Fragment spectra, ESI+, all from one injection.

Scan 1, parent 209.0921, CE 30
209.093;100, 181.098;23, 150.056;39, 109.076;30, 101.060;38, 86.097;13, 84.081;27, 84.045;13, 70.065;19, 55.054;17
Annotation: Ion formula C10H13N2O3+; adduct and structure open.
Peak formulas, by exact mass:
209.093: precursor
181.098: C9H13N2O2+ (CO lost)
150.056: C8H8NO2+ (C2H5NO lost)
109.076: C6H9N2+
101.060: C5H9O2+
84.081: C5H10N+
84.045: C4H6NO+
70.065: C4H8N+
55.054: C4H7+

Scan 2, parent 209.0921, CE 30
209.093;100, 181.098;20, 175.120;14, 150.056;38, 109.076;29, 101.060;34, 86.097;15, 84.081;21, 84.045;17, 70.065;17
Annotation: Ion formula C10H13N2O3+; adduct and structure open.
Peak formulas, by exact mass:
209.093: precursor
181.098: C9H13N2O2+ (CO lost)
150.056: C8H8NO2+ (C2H5NO lost)
109.076: C6H9N2+
101.060: C5H9O2+
84.081: C5H10N+
84.045: C4H6NO+
70.065: C4H8N+

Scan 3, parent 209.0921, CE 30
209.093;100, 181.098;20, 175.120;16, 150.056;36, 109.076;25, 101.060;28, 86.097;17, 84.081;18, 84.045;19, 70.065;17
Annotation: Ion formula C10H13N2O3+; adduct and structure open.
Peak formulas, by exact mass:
209.093: precursor
181.098: C9H13N2O2+ (CO lost)
150.056: C8H8NO2+ (C2H5NO lost)
109.076: C6H9N2+
101.060: C5H9O2+
84.081: C5H10N+
84.045: C4H6NO+
70.065: C4H8N+

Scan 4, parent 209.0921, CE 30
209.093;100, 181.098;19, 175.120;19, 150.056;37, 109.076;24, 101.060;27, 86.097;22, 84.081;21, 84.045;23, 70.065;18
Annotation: Ion formula C10H13N2O3+; adduct and structure open.
Peak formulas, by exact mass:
209.093: precursor
181.098: C9H13N2O2+ (CO lost)
150.056: C8H8NO2+ (C2H5NO lost)
109.076: C6H9N2+
101.060: C5H9O2+
84.081: C5H10N+
84.045: C4H6NO+
70.065: C4H8N+

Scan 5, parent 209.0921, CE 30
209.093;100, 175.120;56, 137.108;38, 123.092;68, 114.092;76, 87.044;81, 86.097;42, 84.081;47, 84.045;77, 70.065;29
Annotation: C10H13N2O3+; most likely C10H12N2O3 as [M+H]+. No structure assigned.
Peak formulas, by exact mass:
209.093: precursor
137.108: C8H13N2+ (C2O3 lost)
123.092: C7H11N2+ (C3H2O3 lost)
87.044: C4H7O2+
84.081: C5H10N+
84.045: C4H6NO+
70.065: C4H8N+

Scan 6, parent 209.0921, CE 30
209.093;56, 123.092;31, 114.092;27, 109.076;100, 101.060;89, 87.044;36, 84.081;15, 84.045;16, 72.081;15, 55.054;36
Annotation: C10H13N2O3+; most likely C10H12N2O3 as [M+H]+. No structure assigned.
Peak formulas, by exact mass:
209.093: precursor
123.092: C7H11N2+ (C3H2O3 lost)
109.076: C6H9N2+
101.060: C5H9O2+
87.044: C4H7O2+
84.081: C5H10N+
84.045: C4H6NO+
72.081: C4H10N+
55.054: C4H7+

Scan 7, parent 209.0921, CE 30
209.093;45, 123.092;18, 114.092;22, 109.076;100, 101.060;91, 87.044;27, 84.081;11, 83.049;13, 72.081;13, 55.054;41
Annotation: C10H13N2O3+; most likely C10H12N2O3 as [M+H]+. No structure assigned.
Peak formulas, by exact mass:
209.093: precursor
123.092: C7H11N2+ (C3H2O3 lost)
109.076: C6H9N2+
101.060: C5H9O2+
87.044: C4H7O2+
84.081: C5H10N+
83.049: C5H7O+
72.081: C4H10N+
55.054: C4H7+

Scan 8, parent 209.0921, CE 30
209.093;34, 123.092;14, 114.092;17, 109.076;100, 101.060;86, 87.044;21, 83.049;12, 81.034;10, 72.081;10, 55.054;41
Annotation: C10H13N2O3+; most likely C10H12N2O3 as [M+H]+. No structure assigned.
Peak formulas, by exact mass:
209.093: precursor
123.092: C7H11N2+ (C3H2O3 lost)
109.076: C6H9N2+
101.060: C5H9O2+
87.044: C4H7O2+
83.049: C5H7O+
81.034: C5H5O+
72.081: C4H10N+
55.054: C4H7+

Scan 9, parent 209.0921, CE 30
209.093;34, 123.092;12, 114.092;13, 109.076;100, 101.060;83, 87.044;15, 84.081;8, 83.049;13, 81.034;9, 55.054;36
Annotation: C10H13N2O3+; most likely C10H12N2O3 as [M+H]+. No structure assigned.
Peak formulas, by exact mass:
209.093: precursor
123.092: C7H11N2+ (C3H2O3 lost)
109.076: C6H9N2+
101.060: C5H9O2+
87.044: C4H7O2+
84.081: C5H10N+
83.049: C5H7O+
81.034: C5H5O+
55.054: C4H7+

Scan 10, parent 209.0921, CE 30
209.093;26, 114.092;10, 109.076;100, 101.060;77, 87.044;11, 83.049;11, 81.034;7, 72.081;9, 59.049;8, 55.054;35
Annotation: C10H13N2O3+; most likely C10H12N2O3 as [M+H]+. No structure assigned.
Peak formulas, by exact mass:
209.093: precursor
109.076: C6H9N2+
101.060: C5H9O2+
87.044: C4H7O2+
83.049: C5H7O+
81.034: C5H5O+
72.081: C4H10N+
59.049: C3H7O+
55.054: C4H7+

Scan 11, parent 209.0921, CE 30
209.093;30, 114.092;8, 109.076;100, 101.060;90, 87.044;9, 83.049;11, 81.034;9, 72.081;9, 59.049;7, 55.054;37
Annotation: C10H13N2O3+; most likely C10H12N2O3 as [M+H]+. No structure assigned.
Peak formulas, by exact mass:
209.093: precursor
109.076: C6H9N2+
101.060: C5H9O2+
87.044: C4H7O2+
83.049: C5H7O+
81.034: C5H5O+
72.081: C4H10N+
59.049: C3H7O+
55.054: C4H7+

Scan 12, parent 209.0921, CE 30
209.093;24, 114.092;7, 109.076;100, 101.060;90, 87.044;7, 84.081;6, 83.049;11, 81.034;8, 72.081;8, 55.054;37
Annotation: C10H13N2O3+; most likely C10H12N2O3 as [M+H]+. No structure assigned.
Peak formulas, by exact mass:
209.093: precursor
109.076: C6H9N2+
101.060: C5H9O2+
87.044: C4H7O2+
84.081: C5H10N+
83.049: C5H7O+
81.034: C5H5O+
72.081: C4H10N+
55.054: C4H7+

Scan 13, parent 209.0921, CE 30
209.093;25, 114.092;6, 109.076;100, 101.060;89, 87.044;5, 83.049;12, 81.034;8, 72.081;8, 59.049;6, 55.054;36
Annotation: C10H13N2O3+; most likely C10H12N2O3 as [M+H]+. No structure assigned.
Peak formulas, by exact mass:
209.093: precursor
109.076: C6H9N2+
101.060: C5H9O2+
87.044: C4H7O2+
83.049: C5H7O+
81.034: C5H5O+
72.081: C4H10N+
59.049: C3H7O+
55.054: C4H7+

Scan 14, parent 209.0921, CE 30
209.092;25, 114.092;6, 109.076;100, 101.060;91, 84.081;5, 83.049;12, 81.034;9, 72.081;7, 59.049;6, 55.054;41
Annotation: C10H13N2O3+; most likely C10H12N2O3 as [M+H]+. No structure assigned.
Peak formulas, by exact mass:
209.092: precursor
109.076: C6H9N2+
101.060: C5H9O2+
84.081: C5H10N+
83.049: C5H7O+
81.034: C5H5O+
72.081: C4H10N+
59.049: C3H7O+
55.054: C4H7+

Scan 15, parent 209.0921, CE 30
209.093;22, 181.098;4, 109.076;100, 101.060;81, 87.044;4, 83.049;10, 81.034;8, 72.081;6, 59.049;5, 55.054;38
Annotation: C10H13N2O3+; most likely C10H12N2O3 as [M+H]+. No structure assigned.
Peak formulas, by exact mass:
209.093: precursor
109.076: C6H9N2+
101.060: C5H9O2+
87.044: C4H7O2+
83.049: C5H7O+
81.034: C5H5O+
72.081: C4H10N+
59.049: C3H7O+
55.054: C4H7+

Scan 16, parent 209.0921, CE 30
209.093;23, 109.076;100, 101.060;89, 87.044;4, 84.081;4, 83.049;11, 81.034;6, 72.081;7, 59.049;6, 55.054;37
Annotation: C10H13N2O3+; most likely C10H12N2O3 as [M+H]+. No structure assigned.
Peak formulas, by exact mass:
209.093: precursor
109.076: C6H9N2+
101.060: C5H9O2+
87.044: C4H7O2+
83.049: C5H7O+
81.034: C5H5O+
72.081: C4H10N+
59.049: C3H7O+
55.054: C4H7+

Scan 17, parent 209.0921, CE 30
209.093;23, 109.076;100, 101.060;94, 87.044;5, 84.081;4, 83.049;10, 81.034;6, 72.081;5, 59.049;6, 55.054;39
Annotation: C10H13N2O3+; most likely C10H12N2O3 as [M+H]+. No structure assigned.
Peak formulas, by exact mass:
209.093: precursor
109.076: C6H9N2+
101.060: C5H9O2+
87.044: C4H7O2+
84.081: C5H10N+
83.049: C5H7O+
81.034: C5H5O+
72.081: C4H10N+
59.049: C3H7O+
55.054: C4H7+

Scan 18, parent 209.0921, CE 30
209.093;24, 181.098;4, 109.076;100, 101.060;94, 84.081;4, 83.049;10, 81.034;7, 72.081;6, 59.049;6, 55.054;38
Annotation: C10H13N2O3+; most likely C10H12N2O3 as [M+H]+. No structure assigned.
Peak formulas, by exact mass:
209.093: precursor
109.076: C6H9N2+
101.060: C5H9O2+
84.081: C5H10N+
83.049: C5H7O+
81.034: C5H5O+
72.081: C4H10N+
59.049: C3H7O+
55.054: C4H7+

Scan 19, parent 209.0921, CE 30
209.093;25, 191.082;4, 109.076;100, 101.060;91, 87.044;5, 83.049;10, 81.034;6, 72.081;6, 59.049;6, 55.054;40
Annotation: C10H13N2O3+; most likely C10H12N2O3 as [M+H]+. No structure assigned.
Peak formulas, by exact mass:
209.093: precursor
191.082: C10H11N2O2+ (H2O lost)
109.076: C6H9N2+
101.060: C5H9O2+
87.044: C4H7O2+
83.049: C5H7O+
81.034: C5H5O+
72.081: C4H10N+
59.049: C3H7O+
55.054: C4H7+

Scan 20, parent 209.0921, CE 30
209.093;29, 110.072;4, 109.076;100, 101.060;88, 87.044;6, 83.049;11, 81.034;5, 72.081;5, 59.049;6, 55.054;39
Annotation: C10H13N2O3+; most likely C10H12N2O3 as [M+H]+. No structure assigned.
Peak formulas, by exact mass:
209.093: precursor
109.076: C6H9N2+
101.060: C5H9O2+
87.044: C4H7O2+
83.049: C5H7O+
81.034: C5H5O+
72.081: C4H10N+
59.049: C3H7O+
55.054: C4H7+

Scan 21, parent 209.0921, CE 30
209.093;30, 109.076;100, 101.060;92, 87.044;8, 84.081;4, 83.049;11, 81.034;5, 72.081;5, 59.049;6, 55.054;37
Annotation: C10H13N2O3+; most likely C10H12N2O3 as [M+H]+. No structure assigned.
Peak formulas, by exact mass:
209.093: precursor
109.076: C6H9N2+
101.060: C5H9O2+
87.044: C4H7O2+
84.081: C5H10N+
83.049: C5H7O+
81.034: C5H5O+
72.081: C4H10N+
59.049: C3H7O+
55.054: C4H7+

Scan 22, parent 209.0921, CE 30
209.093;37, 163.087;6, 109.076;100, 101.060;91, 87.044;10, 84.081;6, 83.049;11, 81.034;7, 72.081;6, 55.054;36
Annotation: C10H13N2O3+; most likely C10H12N2O3 as [M+H]+. No structure assigned.
Peak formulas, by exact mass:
209.093: precursor
163.087: C9H11N2O+ (CH2O2 lost)
109.076: C6H9N2+
101.060: C5H9O2+
87.044: C4H7O2+
84.081: C5H10N+
83.049: C5H7O+
81.034: C5H5O+
72.081: C4H10N+
55.054: C4H7+

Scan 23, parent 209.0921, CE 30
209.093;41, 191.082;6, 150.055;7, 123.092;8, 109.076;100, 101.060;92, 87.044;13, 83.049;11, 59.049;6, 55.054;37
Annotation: C10H13N2O3+; most likely C10H12N2O3 as [M+H]+. No structure assigned.
Peak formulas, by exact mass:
209.093: precursor
191.082: C10H11N2O2+ (H2O lost)
150.055: C8H8NO2+ (C2H5NO lost)
123.092: C7H11N2+ (C3H2O3 lost)
109.076: C6H9N2+
101.060: C5H9O2+
87.044: C4H7O2+
83.049: C5H7O+
59.049: C3H7O+
55.054: C4H7+

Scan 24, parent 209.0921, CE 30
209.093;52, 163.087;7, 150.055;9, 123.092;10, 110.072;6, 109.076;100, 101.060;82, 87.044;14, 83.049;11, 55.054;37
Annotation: C10H13N2O3+; most likely C10H12N2O3 as [M+H]+. No structure assigned.
Peak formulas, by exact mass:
209.093: precursor
163.087: C9H11N2O+ (CH2O2 lost)
150.055: C8H8NO2+ (C2H5NO lost)
123.092: C7H11N2+ (C3H2O3 lost)
109.076: C6H9N2+
101.060: C5H9O2+
87.044: C4H7O2+
83.049: C5H7O+
55.054: C4H7+

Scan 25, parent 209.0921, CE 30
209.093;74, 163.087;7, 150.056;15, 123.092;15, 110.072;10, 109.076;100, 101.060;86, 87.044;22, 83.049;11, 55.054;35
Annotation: C10H13N2O3+; most likely C10H12N2O3 as [M+H]+. No structure assigned.
Peak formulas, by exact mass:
209.093: precursor
163.087: C9H11N2O+ (CH2O2 lost)
150.056: C8H8NO2+ (C2H5NO lost)
123.092: C7H11N2+ (C3H2O3 lost)
109.076: C6H9N2+
101.060: C5H9O2+
87.044: C4H7O2+
83.049: C5H7O+
55.054: C4H7+

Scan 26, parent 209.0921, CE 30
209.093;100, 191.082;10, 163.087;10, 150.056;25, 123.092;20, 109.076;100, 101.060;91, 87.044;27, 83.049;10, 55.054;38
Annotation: C10H13N2O3+; most likely C10H12N2O3 as [M+H]+. No structure assigned.
Peak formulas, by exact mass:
209.093: precursor
191.082: C10H11N2O2+ (H2O lost)
163.087: C9H11N2O+ (CH2O2 lost)
150.056: C8H8NO2+ (C2H5NO lost)
123.092: C7H11N2+ (C3H2O3 lost)
109.076: C6H9N2+
101.060: C5H9O2+
87.044: C4H7O2+
83.049: C5H7O+
55.054: C4H7+

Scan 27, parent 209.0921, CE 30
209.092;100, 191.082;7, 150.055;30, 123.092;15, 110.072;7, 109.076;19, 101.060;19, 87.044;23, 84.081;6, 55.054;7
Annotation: C10H13N2O3+; most likely C10H12N2O3 as [M+H]+. No structure assigned.
Peak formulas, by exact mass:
209.092: precursor
191.082: C10H11N2O2+ (H2O lost)
150.055: C8H8NO2+ (C2H5NO lost)
123.092: C7H11N2+ (C3H2O3 lost)
109.076: C6H9N2+
101.060: C5H9O2+
87.044: C4H7O2+
84.081: C5H10N+
55.054: C4H7+

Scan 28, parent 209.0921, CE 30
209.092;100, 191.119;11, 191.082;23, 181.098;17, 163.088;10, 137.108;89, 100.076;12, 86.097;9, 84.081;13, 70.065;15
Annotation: C10H13N2O3+; most likely C10H12N2O3 as [M+H]+. No structure assigned.
Peak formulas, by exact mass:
209.092: precursor
191.082: C10H11N2O2+ (H2O lost)
181.098: C9H13N2O2+ (CO lost)
163.088: C9H11N2O+ (CH2O2 lost)
137.108: C8H13N2+ (C2O3 lost)
100.076: C5H10NO+
84.081: C5H10N+
70.065: C4H8N+

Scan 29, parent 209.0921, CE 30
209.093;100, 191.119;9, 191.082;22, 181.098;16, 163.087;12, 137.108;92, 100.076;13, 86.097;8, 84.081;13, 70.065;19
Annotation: C10H13N2O3+; most likely C10H12N2O3 as [M+H]+. No structure assigned.
Peak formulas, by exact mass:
209.093: precursor
191.082: C10H11N2O2+ (H2O lost)
181.098: C9H13N2O2+ (CO lost)
163.087: C9H11N2O+ (CH2O2 lost)
137.108: C8H13N2+ (C2O3 lost)
100.076: C5H10NO+
84.081: C5H10N+
70.065: C4H8N+

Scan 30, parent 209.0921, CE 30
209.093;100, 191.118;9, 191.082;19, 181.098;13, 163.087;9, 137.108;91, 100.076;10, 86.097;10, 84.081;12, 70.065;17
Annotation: C10H13N2O3+; most likely C10H12N2O3 as [M+H]+. No structure assigned.
Peak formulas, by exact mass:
209.093: precursor
191.082: C10H11N2O2+ (H2O lost)
181.098: C9H13N2O2+ (CO lost)
163.087: C9H11N2O+ (CH2O2 lost)
137.108: C8H13N2+ (C2O3 lost)
100.076: C5H10NO+
84.081: C5H10N+
70.065: C4H8N+

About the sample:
Acquired on: Thermo Orbitrap Exploris 480
Preparation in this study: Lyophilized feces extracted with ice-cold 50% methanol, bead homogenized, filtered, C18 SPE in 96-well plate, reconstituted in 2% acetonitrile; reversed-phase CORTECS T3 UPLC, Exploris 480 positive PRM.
Run details: material: feces; extract: 50% methanol, C18 solid phase extraction; clinical group: ME/CFS patient; chromatography: Reversed phase; CORTECS UPLC T3 (50 x 2.1mm, 1.6um); condition: MECFS
Study: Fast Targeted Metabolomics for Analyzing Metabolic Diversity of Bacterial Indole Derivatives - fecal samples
